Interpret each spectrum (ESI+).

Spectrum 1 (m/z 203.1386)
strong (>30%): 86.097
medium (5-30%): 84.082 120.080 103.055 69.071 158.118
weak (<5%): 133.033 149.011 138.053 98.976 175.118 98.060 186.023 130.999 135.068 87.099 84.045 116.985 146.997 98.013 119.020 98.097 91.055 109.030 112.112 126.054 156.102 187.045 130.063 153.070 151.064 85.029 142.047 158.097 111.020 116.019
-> C9H19N2O3+; most likely C9H18N2O3 as [M+H]+. No structure assigned. Likely class: Carboxylic acids and derivatives. Estimated probability 0.94. Eluted at 0.4 min.
Structure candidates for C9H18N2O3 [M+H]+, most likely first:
Leu-ala, CC(C)CC(N)C(=O)NC(C)C(=O)O 0.10
H-ile-ala-oh, CCC(C)C(N)C(=O)NC(C)C(=O)O 0.05
Ala-Ile, CCC(C)C(NC(=O)C(C)N)C(=O)O 0.04
something else 0.81
Assigned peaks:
86.097 = C5H12N+ (C4H7NO3 lost)
158.118 = C8H16NO2+ (CH3NO lost)

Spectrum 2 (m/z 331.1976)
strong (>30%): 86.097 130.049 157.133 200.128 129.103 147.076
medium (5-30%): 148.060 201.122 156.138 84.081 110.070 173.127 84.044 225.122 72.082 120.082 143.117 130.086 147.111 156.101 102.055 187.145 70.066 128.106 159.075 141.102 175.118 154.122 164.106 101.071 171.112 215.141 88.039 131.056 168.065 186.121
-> C14H27N4O5+; most likely C14H26N4O5 as [M+H]+. No structure assigned. Estimated probability 0.92. Eluted at 0.5 min.
Structure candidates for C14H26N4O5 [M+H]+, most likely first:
Ala-Leu-Gln, CC(C)CC(NC(=O)C(C)N)C(=O)NC(CCC(N)=O)C(=O)O 0.10
Ile-Ala-Gln, CCC(C)C(N)C(=O)NC(C)C(=O)NC(CCC(N)=O)C(=O)O 0.06
Leu-Ala-Gln, CC(C)CC(N)C(=O)NC(C)C(=O)NC(CCC(N)=O)C(=O)O 0.05
Ala-Ile-Gln, CCC(C)C(NC(=O)C(C)N)C(=O)NC(CCC(N)=O)C(=O)O 0.05
something else 0.74
Assigned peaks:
84.044 = C4H6NO+
84.081 = C5H10N+
86.097 = C5H12N+
88.039 = C3H6NO2+
101.071 = C4H9N2O+
102.055 = C4H8NO2+
120.082 = C8H10N+
129.103 = C6H13N2O+
130.049 = C5H8NO3+
130.086 = C6H12NO2+
141.102 = C7H13N2O+ (C7H14N2O4 lost)
143.117 = C7H15N2O+ (C7H12N2O4 lost)
147.076 = C5H11N2O3+ (C9H16N2O2 lost)
148.060 = C5H10NO4+ (C9H17N3O lost)
154.122 = C9H16NO+ (C5H11N3O4 lost)
156.101 = C8H14NO2+ (C6H13N3O3 lost)
156.138 = C9H18NO+ (C5H9N3O4 lost)
157.133 = C8H17N2O+ (C6H10N2O4 lost)
159.075 = C6H11N2O3+ (C8H16N2O2 lost)
164.106 = C10H14NO+ (C4H13N3O4 lost)
168.065 = C8H10NO3+ (C6H17N3O2 lost)
173.127 = C8H17N2O2+ (C6H10N2O3 lost)
175.118 = C6H15N4O2+ (C8H12O3 lost)
200.128 = C10H18NO3+ (C4H9N3O2 lost)

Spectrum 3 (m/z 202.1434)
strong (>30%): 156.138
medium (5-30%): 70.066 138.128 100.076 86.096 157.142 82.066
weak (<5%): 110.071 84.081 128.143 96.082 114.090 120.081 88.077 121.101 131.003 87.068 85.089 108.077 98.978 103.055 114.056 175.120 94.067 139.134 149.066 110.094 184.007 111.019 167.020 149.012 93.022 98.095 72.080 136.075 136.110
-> C10H20NO3+; most likely C10H19NO3 as [M+H]+. No structure assigned. Estimated probability 0.96. Eluted at 0.5 min.
Structure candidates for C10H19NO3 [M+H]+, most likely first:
CC(=O)C(C)NC(CC(C)C)C(=O)O (in silico) 0.08
CCC(C)C(NC(C)C(C)=O)C(=O)O (in silico) 0.07
something else 0.85
Assigned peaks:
82.066 = C5H8N+ (C5H12O3 lost)
84.081 = C5H10N+ (C5H10O3 lost)
86.096 = C5H12N+ (C5H8O3 lost)
100.076 = C5H10NO+ (C5H10O2 lost)
128.143 = C8H18N+ (C2H2O3 lost)
138.128 = C9H16N+ (CH2O2 + H2O lost)
156.138 = C9H18NO+ (CH2O2 lost)

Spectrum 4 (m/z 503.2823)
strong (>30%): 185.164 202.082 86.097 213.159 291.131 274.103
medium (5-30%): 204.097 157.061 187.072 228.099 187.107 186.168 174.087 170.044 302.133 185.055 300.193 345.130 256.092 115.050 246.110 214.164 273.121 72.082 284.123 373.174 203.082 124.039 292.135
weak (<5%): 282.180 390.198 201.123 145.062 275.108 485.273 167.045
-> C21H39N6O8+; most likely C21H38N6O8 as [M+H]+. No structure assigned. Estimated probability 0.92. Eluted at 0.6 min.
Assigned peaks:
72.082 = C4H10N+
86.097 = C5H12N+
115.050 = C4H7N2O2+
124.039 = C6H6NO2+
157.061 = C6H9N2O3+
170.044 = C7H8NO4+
174.087 = C6H12N3O3+
185.055 = C7H9N2O4+
185.164 = C10H21N2O+
187.107 = C8H15N2O3+
201.123 = C9H17N2O3+
202.082 = C7H12N3O4+
203.082 = C11H11N2O2+
204.097 = C7H14N3O4+
213.159 = C11H21N2O2+
228.099 = C11H16O5+•
256.092 = C10H14N3O5+
274.103 = C10H16N3O6+
282.180 = C14H24N3O3+
284.123 = C12H18N3O5+
302.133 = C12H20N3O6+
345.130 = C14H21N2O8+ (C7H18N4 lost)
390.198 = C15H28N5O7+ (C6H11NO lost)

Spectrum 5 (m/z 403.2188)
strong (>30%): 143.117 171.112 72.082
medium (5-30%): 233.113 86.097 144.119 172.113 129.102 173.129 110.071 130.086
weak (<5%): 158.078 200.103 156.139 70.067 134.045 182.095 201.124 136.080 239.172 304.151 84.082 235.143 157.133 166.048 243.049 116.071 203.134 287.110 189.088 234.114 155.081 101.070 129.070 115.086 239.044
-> C17H31N4O7+; most likely C17H30N4O7 as [M+H]+. No structure assigned. Estimated probability 0.96. Eluted at 0.7 min.
Assigned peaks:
72.082 = C4H10N+
86.097 = C5H12N+
110.071 = C5H8N3+
129.102 = C6H13N2O+
130.086 = C6H12NO2+
143.117 = C7H15N2O+
156.139 = C9H18NO+
171.112 = C8H15N2O2+
173.129 = C8H17N2O2+
200.103 = C8H14N3O3+
233.113 = C9H17N2O5+ (C8H14N2O2 lost)

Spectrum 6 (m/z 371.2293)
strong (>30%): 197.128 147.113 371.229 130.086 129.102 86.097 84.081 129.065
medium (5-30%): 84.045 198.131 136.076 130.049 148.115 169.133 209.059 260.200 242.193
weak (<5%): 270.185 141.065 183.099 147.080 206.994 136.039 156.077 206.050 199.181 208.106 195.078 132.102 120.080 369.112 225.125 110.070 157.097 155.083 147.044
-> Ion formula C17H31N4O5+; adduct and structure open. Likely class: Polypeptides. Estimated probability 1.00. Eluted at 0.7 min.
Structure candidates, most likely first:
Pyroglutamylisoleucyllysine, CCC(C)C(NC(=O)C1CCC(=O)N1)C(=O)NC(CCCCN)C(=O)O as [M+H]+ 0.21
PyroGlu-Leu-Lys, CC(C)CC(NC(=O)C1CCC(=O)N1)C(=O)NC(CCCCN)C(=O)O as [M+H]+ 0.07
glutamylisoleucyllysine, CCC(C)C(NC(=O)C(N)CCC(=O)O)C(=O)NC(CCCCN)C(=O)O as [M+H-H2O]+ 0.04
glutamylleucyllysine, CC(C)CC(NC(=O)C(N)CCC(=O)O)C(=O)NC(CCCCN)C(=O)O as [M+H-H2O]+ 0.04
something else 0.64
Assigned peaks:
84.045 = C4H6NO+
84.081 = C5H10N+
86.097 = C5H12N+
129.065 = C5H9N2O2+
129.102 = C6H13N2O+
130.049 = C5H8NO3+
130.086 = C6H12NO2+
136.039 = C7H6NO2+
136.076 = C8H10NO+
141.065 = C6H9N2O2+
147.080 = C10H11O+
147.113 = C6H15N2O2+
156.077 = C6H10N3O2+
169.133 = C9H17N2O+
197.128 = C10H17N2O2+ (C7H14N2O3 lost)
371.229 = precursor

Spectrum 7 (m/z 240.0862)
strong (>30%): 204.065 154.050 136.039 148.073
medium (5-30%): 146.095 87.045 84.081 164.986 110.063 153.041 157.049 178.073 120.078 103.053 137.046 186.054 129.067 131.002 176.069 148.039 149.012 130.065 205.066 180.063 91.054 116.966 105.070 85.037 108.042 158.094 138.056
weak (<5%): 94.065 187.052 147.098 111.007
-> C11H14NO5+; most likely C11H13NO5 as [M+H]+. No structure assigned. Likely class: Carboxylic acids and derivatives. Estimated probability 0.98. Eluted at 0.8 min.
Structure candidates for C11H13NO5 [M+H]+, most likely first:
O=C(O)CCCNc1cc(C(=O)O)ccc1O (in silico) 0.12
O=C(O)CCCNc1c(O)cccc1C(=O)O (in silico) 0.04
something else 0.84
Assigned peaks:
84.081 = C5H10N+ (C6H4O5 lost)
87.045 = C4H7O2+ (C7H7NO3 lost)
91.054 = C7H7+ (C4H7NO5 lost)
94.065 = C6H8N+ (C5H6O5 lost)
103.053 = C8H7+ (C3H7NO5 lost)
105.070 = C8H9+ (C3H5NO5 lost)
111.007 = C5H3O3+ (C6H11NO2 lost)
130.065 = C9H8N+ (C2H6O5 lost)
136.039 = C7H6NO2+ (C4H8O3 lost)
137.046 = C7H7NO2+•
138.056 = C7H8NO2+ (C4H6O3 lost)
148.039 = C8H6NO2+ (C3H8O3 lost)
153.041 = C7H7NO3+•
154.050 = C7H8NO3+ (C4H6O2 lost)
157.049 = C7H9O4+ (C4H5NO lost)
186.054 = C11H8NO2+ (3 H2O lost)
204.065 = C11H10NO3+ (2 H2O lost)

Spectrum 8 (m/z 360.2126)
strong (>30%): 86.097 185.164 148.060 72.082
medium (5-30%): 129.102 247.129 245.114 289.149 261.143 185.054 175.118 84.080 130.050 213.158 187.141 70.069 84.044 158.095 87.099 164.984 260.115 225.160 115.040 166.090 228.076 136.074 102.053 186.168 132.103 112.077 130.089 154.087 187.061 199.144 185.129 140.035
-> C16H30N3O6+; most likely C16H29N3O6 as [M+H]+. No structure assigned. Estimated probability 0.96. Eluted at 0.8 min.
Assigned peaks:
72.082 = C4H10N+
84.044 = C4H6NO+
84.080 = C5H10N+
86.097 = C5H12N+
129.102 = C6H13N2O+
130.050 = C5H8NO3+
132.103 = C6H14NO2+
140.035 = C6H6NO3+
148.060 = C5H10NO4+
154.087 = C8H12NO2+
185.129 = C9H17N2O2+ (C7H13NO4 lost)
185.164 = C10H21N2O+ (C6H9NO5 lost)
199.144 = C10H19N2O2+ (C6H11NO4 lost)
213.158 = C11H21N2O2+ (C5H9NO4 lost)
225.160 = C12H21N2O2+ (C4H9NO4 lost)
245.114 = C10H17N2O5+ (C6H13NO lost)
247.129 = C10H19N2O5+ (C6H11NO lost)
261.143 = C11H21N2O5+ (C5H9NO lost)

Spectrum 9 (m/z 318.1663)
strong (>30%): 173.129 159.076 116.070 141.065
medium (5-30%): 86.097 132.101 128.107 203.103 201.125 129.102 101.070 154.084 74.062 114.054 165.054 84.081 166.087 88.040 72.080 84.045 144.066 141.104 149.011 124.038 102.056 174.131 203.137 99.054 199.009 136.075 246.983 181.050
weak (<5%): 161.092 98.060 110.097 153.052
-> C13H24N3O6+; most likely C13H23N3O6 as [M+H]+. No structure assigned. Estimated probability 0.91. Eluted at 0.9 min.
Assigned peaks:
72.080 = C4H10N+
84.045 = C4H6NO+
84.081 = C5H10N+
86.097 = C5H12N+
88.040 = C3H6NO2+
98.060 = C5H8NO+
101.070 = C4H9N2O+
110.097 = C7H12N+
114.054 = C5H8NO2+
116.070 = C5H10NO2+
124.038 = C6H6NO2+ (C7H18N2O4 lost)
128.107 = C7H14NO+ (C6H10N2O5 lost)
129.102 = C6H13N2O+ (C7H11NO5 lost)
132.101 = C6H14NO2+ (C7H10N2O4 lost)
136.075 = C8H10NO+ (C5H14N2O5 lost)
141.065 = C6H9N2O2+ (C7H15NO4 lost)
144.066 = C6H10NO3+ (C7H14N2O3 lost)
159.076 = C6H11N2O3+ (C7H13NO3 lost)
161.092 = C6H13N2O3+ (C7H11NO3 lost)
165.054 = C9H9O3+ (C4H15N3O3 lost)
173.129 = C8H17N2O2+ (C5H7NO4 lost)
203.103 = C8H15N2O4+ (C5H9NO2 lost)

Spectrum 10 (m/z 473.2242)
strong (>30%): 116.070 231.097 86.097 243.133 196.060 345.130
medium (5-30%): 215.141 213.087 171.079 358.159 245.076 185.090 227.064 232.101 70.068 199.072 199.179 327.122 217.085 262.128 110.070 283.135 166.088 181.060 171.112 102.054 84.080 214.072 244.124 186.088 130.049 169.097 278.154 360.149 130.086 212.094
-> C20H33N4O9+; most likely C20H32N4O9 as [M+H]+. No structure assigned. Likely class: Polypeptides. Estimated probability 0.94. Eluted at 1.0 min.
Structure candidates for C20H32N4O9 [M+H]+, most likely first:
CC(C)CC(N)C(=O)NC(CCC(=O)O)C(=O)NC(CC(=O)O)C(=O)N1CCCC1C(=O)O (in silico) 0.09
CCC(C)C(N)C(=O)NC(CCC(=O)O)C(=O)NC(CC(=O)O)C(=O)N1CCCC1C(=O)O (in silico) 0.07
something else 0.84
Assigned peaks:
84.080 = C5H10N+
86.097 = C5H12N+
102.054 = C4H8NO2+
116.070 = C5H10NO2+
130.049 = C5H8NO3+
130.086 = C6H12NO2+
169.097 = C8H13N2O2+
171.079 = C10H9N3+•
171.112 = C8H15N2O2+
186.088 = C7H12N3O3+
196.060 = C9H10NO4+
199.072 = C8H11N2O4+
213.087 = C9H13N2O4+
214.072 = C9H12NO5+
215.141 = C13H17N3+•
217.085 = C13H13O3+
231.097 = C9H15N2O5+
243.133 = C11H19N2O4+
245.076 = C9H13N2O6+
262.128 = C11H20NO6+
278.154 = C19H20NO+ (CH13N3O8 lost)
345.130 = C14H21N2O8+ (C6H12N2O lost)
358.159 = C15H24N3O7+ (C5H9NO2 lost)

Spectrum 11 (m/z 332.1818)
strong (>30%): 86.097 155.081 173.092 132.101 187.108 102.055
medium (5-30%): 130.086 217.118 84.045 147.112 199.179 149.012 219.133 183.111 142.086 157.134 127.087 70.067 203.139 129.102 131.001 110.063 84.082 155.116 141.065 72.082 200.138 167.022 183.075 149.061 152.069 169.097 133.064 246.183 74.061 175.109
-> C14H26N3O6+; most likely C14H25N3O6 as [M+H]+. No structure assigned. Estimated probability 0.95. Eluted at 1.1 min.
Structure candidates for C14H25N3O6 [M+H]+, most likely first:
Glu-Ala-Leu, CC(C)CC(NC(=O)C(C)NC(=O)C(N)CCC(=O)O)C(=O)O 0.08
Glu-Ala-Ile, CCC(C)C(NC(=O)C(C)NC(=O)C(N)CCC(=O)O)C(=O)O 0.04
something else 0.88
Assigned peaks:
74.061 = C3H8NO+
84.045 = C4H6NO+
86.097 = C5H12N+
102.055 = C4H8NO2+
127.087 = C6H11N2O+
129.102 = C6H13N2O+
130.086 = C6H12NO2+
132.101 = C6H14NO2+
141.065 = C6H9N2O2+ (C8H17NO4 lost)
142.086 = C7H12NO2+ (C7H14N2O4 lost)
147.112 = C6H15N2O2+ (C8H11NO4 lost)
155.081 = C7H11N2O2+ (C7H15NO4 lost)
157.134 = C8H17N2O+ (C6H9NO5 lost)
169.097 = C8H13N2O2+ (C6H13NO4 lost)
173.092 = C7H13N2O3+ (C7H13NO3 lost)
187.108 = C8H15N2O3+ (C6H11NO3 lost)
203.139 = C9H19N2O3+ (C5H7NO3 lost)
217.118 = C9H17N2O4+ (C5H9NO2 lost)
219.133 = C9H19N2O4+ (C5H7NO2 lost)

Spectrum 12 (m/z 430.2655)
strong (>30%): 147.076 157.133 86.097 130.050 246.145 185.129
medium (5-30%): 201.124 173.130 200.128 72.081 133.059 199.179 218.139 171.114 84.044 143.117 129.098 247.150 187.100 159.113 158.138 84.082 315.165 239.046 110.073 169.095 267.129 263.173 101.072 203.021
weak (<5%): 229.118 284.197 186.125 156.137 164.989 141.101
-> C19H36N5O6+; most likely C19H35N5O6 as [M+H]+. No structure assigned. Likely class: Polypeptides. Estimated probability 0.95. Eluted at 1.2 min.
Structure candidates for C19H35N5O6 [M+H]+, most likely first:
CCC(C)C(NC(=O)C(C)N)C(=O)NC(C(=O)NC(CCC(N)=O)C(=O)O)C(C)C (in silico) 0.06
CC(C)CC(NC(=O)C(C)N)C(=O)NC(C(=O)NC(CCC(N)=O)C(=O)O)C(C)C (in silico) 0.04
something else 0.90
Assigned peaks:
72.081 = C4H10N+
84.044 = C4H6NO+
86.097 = C5H12N+
130.050 = C5H8NO3+
141.101 = C7H13N2O+
143.117 = C7H15N2O+
147.076 = C5H11N2O3+
157.133 = C8H17N2O+
159.113 = C7H15N2O2+
185.129 = C9H17N2O2+
200.128 = C10H18NO3+
201.124 = C9H17N2O3+
218.139 = C10H20NO4+
229.118 = C10H17N2O4+
246.145 = C10H20N3O4+ (C9H16N2O2 lost)
267.129 = C8H19N4O6+ (C11H17N lost)
284.197 = C14H26N3O3+ (C5H10N2O3 lost)
315.165 = C13H23N4O5+ (C6H13NO lost)

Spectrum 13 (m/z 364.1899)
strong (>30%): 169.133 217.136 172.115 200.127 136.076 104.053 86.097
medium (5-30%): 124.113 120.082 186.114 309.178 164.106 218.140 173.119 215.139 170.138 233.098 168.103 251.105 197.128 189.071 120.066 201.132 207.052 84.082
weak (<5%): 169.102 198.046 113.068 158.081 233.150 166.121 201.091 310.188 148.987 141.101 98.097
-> C15H30N3O5S+; most likely C15H29N3O5S as [M+H]+. No structure assigned. Estimated probability 0.96. Eluted at 1.3 min.
Structure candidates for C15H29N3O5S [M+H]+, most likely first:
Leu-Met-Thr, CSCCC(NC(=O)C(N)CC(C)C)C(=O)NC(C(=O)O)C(C)O 0.06
Ile-Met-Thr, CCC(C)C(N)C(=O)NC(CCSC)C(=O)NC(C(=O)O)C(C)O 0.04
something else 0.90
Assigned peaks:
86.097 = C5H12N+
98.097 = C6H12N+
104.053 = C4H10NS+
120.066 = C4H10NO3+
124.113 = C8H14N+
136.076 = C8H10NO+
158.081 = C7H12NO3+
169.133 = C9H17N2O+ (C6H13NO4S lost)
172.115 = C9H18NS+ (C6H12N2O5 lost)
197.128 = C10H17N2O2+ (C5H13NO3S lost)
200.127 = C10H18NO3+ (C5H12N2O2S lost)
201.091 = C13H13O2+ (C2H17N3O3S lost)
215.139 = C10H19N2O3+ (C5H11NO2S lost)
217.136 = C10H21N2OS+ (C5H9NO4 lost)
233.150 = C10H21N2O4+ (C5H9NOS lost)
251.105 = C9H19N2O4S+ (C6H11NO lost)

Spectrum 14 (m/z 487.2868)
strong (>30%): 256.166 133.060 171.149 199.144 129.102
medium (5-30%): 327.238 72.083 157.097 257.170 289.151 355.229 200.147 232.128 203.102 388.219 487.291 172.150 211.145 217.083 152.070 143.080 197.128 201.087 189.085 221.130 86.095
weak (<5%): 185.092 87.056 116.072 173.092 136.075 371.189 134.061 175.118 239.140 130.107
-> C21H39N6O7+; most likely C21H38N6O7 as [M+H]+. No structure assigned. Likely class: Polypeptides. Estimated probability 0.97. Eluted at 1.4 min.
Structure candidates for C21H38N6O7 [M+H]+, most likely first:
CC(C)C(N)C(=O)NC(C(=O)NCC(=O)NC(C(=O)NC(CC(N)=O)C(=O)O)C(C)C)C(C)C (in silico) 0.15
CC(C)C(N)C(=O)NCC(=O)NC(C(=O)NC(C(=O)NC(CC(N)=O)C(=O)O)C(C)C)C(C)C (in silico) 0.07
something else 0.78
Assigned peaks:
87.056 = C3H7N2O+
129.102 = C6H13N2O+
133.060 = C4H9N2O3+
136.075 = C8H10NO+
143.080 = C6H11N2O2+
152.070 = C8H10NO2+
157.097 = C7H13N2O2+
171.149 = C9H19N2O+
173.092 = C7H13N2O3+
175.118 = C6H15N4O2+
185.092 = C8H13N2O3+
197.128 = C10H17N2O2+
199.144 = C10H19N2O2+
201.087 = C8H13N2O4+
203.102 = C8H15N2O4+
211.145 = C11H19N2O2+
217.083 = C9H9N6O+
239.140 = C12H19N2O3+
256.166 = C12H22N3O3+
327.238 = C16H31N4O3+ (C5H8N2O4 lost)
355.229 = C12H31N6O6+ (C9H8O lost)
388.219 = C16H30N5O6+ (C5H9NO lost)
487.291 = precursor

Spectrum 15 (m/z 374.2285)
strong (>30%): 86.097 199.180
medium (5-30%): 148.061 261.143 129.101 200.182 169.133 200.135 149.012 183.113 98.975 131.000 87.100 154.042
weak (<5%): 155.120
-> C17H32N3O6+; most likely C17H31N3O6 as [M+H]+. No structure assigned. Estimated probability 0.95. Eluted at 1.7 min.
Structure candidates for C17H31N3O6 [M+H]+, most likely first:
Ile-Ile-Glu, CCC(C)C(N)C(=O)NC(C(=O)NC(CCC(=O)O)C(=O)O)C(C)CC 0.06
Leu-Leu-Glu, CC(C)CC(N)C(=O)NC(CC(C)C)C(=O)NC(CCC(=O)O)C(=O)O 0.06
Ile-Leu-Glu, CCC(C)C(N)C(=O)NC(CC(C)C)C(=O)NC(CCC(=O)O)C(=O)O 0.05
something else 0.83
Assigned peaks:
86.097 = C5H12N+
129.101 = C6H13N2O+
148.061 = C5H10NO4+
169.133 = C9H17N2O+
183.113 = C9H15N2O2+ (C8H17NO4 lost)
199.180 = C11H23N2O+ (C6H9NO5 lost)

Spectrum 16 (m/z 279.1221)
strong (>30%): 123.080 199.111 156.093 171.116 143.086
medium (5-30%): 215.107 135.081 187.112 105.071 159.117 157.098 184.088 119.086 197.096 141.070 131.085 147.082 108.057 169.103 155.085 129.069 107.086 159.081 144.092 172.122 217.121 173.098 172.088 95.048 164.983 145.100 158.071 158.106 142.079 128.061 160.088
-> C15H19O5+; most likely C15H18O5 as [M+H]+. No structure assigned. Estimated probability 0.90. Eluted at 1.8 min.
Assigned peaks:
95.048 = C6H7O+ (C9H12O4 lost)
105.071 = C8H9+ (C7H10O5 lost)
107.086 = C8H11+ (C7H8O5 lost)
108.057 = C7H8O+•
119.086 = C9H11+ (C6H8O5 lost)
123.080 = C8H11O+ (C7H8O4 lost)
128.061 = C10H8+•
129.069 = C10H9+ (C5H10O5 lost)
131.085 = C10H11+ (C5H8O5 lost)
135.081 = C9H11O+ (C6H8O4 lost)
141.070 = C11H9+ (C4H10O5 lost)
143.086 = C11H11+ (C4H8O5 lost)
155.085 = C12H11+ (C3H8O5 lost)
156.093 = C12H12+•
159.081 = C11H11O+ (C4H8O4 lost)
159.117 = C12H15+ (C3H4O5 lost)
160.088 = C11H12O+•
171.116 = C13H15+ (C2H4O5 lost)
172.088 = C12H12O+•
184.088 = C13H12O+•
187.112 = C13H15O+ (C2H4O4 lost)
197.096 = C14H13O+ (CH6O4 lost)
199.111 = C14H15O+ (CH4O4 lost)
215.107 = C14H15O2+ (CH2O2 + H2O lost)
217.121 = C14H17O2+ (CH2O3 lost)

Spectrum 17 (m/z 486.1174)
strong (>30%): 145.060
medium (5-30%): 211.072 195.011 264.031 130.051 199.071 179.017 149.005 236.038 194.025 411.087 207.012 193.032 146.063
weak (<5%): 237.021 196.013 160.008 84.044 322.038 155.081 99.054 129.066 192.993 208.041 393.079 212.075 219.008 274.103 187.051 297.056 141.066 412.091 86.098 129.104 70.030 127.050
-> C19H24N3O10S+; most likely C19H23N3O10S as [M+H]+. No structure assigned. Estimated probability 0.95. Eluted at 1.9 min.
Structure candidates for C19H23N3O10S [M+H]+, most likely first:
NC(CCC(=O)NC(CSC(=Cc1ccc(O)c(O)c1)C(=O)O)C(=O)NCC(=O)O)C(=O)O 0.30
NC(CCC(=O)NC(CSc1c(C=CC(=O)O)ccc(O)c1O)C(=O)NCC(=O)O)C(=O)O 0.18
something else 0.52
Assigned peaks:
84.044 = C4H6NO+
145.060 = C5H9N2O3+
149.005 = C8H5OS+
160.008 = CH6NO8+
193.032 = C10H9O2S+
195.011 = C9H7O3S+
199.071 = C8H11N2O4+
207.012 = C10H7O3S+
211.072 = C9H11N2O4+
236.038 = C11H10NO3S+
237.021 = C11H9O4S+
264.031 = C12H10NO4S+
322.038 = C14H12NO6S+ (C5H12N2O4 lost)
411.087 = C17H19N2O8S+ (C2H5NO2 lost)

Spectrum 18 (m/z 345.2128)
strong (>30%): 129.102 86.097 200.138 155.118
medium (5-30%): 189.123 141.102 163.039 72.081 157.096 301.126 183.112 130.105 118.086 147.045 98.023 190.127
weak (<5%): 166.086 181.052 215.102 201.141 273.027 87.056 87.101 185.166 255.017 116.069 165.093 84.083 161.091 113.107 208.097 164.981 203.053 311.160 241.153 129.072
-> C15H29N4O5+; most likely C15H28N4O5 as [M+H]+. No structure assigned. Estimated probability 0.97. Eluted at 2.0 min.
Assigned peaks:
72.081 = C4H10N+
86.097 = C5H12N+
118.086 = C5H12NO2+
129.102 = C6H13N2O+
141.102 = C7H13N2O+
147.045 = C9H7O2+ (C6H22N4O3 lost)
155.118 = C8H15N2O+ (C7H14N2O4 lost)
163.039 = C9H7O3+ (C6H22N4O2 lost)
166.086 = C9H12NO2+ (C6H17N3O3 lost)
183.112 = C9H15N2O2+ (C6H14N2O3 lost)
189.123 = C8H17N2O3+ (C7H12N2O2 lost)
200.138 = C9H18N3O2+ (C6H11NO3 lost)
215.102 = C9H15N2O4+ (C6H14N2O lost)

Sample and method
Source given for the study: food metagenome
Acquired on: maXis
Material: supernatant from fermenting juice
Extract: methanol
Time: day 18 of fermentation
Strain: apple variety Ribston Pippen
Latitude and longitude as deposited: 33.07 N, 116.59 W
Method: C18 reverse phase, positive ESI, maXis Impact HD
Study: GFOP - Food - Plate1-26;28
